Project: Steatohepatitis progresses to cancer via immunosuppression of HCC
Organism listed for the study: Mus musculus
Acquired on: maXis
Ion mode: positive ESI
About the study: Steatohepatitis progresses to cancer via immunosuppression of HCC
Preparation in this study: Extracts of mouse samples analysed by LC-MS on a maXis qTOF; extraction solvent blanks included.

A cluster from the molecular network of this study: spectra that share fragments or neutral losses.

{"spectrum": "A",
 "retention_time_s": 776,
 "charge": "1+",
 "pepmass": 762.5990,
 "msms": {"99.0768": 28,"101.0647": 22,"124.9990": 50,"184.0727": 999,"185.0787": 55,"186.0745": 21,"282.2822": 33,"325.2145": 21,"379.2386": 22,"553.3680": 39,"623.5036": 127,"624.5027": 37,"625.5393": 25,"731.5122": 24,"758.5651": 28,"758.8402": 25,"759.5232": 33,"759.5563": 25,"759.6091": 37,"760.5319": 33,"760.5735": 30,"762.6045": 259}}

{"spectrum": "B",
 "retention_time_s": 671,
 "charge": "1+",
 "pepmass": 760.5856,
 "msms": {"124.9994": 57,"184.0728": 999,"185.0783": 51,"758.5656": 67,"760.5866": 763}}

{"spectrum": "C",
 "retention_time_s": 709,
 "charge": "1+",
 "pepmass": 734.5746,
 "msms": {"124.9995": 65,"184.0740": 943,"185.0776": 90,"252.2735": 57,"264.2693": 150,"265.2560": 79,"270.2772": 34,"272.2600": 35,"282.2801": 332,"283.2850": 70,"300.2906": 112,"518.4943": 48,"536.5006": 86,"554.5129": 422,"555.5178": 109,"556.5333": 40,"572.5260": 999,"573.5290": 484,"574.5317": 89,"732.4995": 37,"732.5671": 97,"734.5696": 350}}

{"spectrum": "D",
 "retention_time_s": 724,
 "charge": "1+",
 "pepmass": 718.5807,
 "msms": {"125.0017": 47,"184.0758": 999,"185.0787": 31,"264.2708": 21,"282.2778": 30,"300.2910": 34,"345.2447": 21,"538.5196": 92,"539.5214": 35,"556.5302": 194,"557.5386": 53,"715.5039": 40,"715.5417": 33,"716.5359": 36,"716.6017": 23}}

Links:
C vs D: delta m/z 15.9939, +O
B vs D: delta m/z 42.0049, +C2H2O
A vs B: delta m/z 2.0134, +H2

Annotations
D: Lipid: PC O-32:1 (C40H80NO7P, [M+H]+).
C: [M+H]+ of PC 32:0, C40H80NO8P (rule-based lipid annotation).
B: Level 3: PC 34:1 | C42H82NO8P | [M+H]+.
A: [M+H]+ of PC 34:0, C42H84NO8P (rule-based lipid annotation). Sum composition; the individual chains are not resolved.
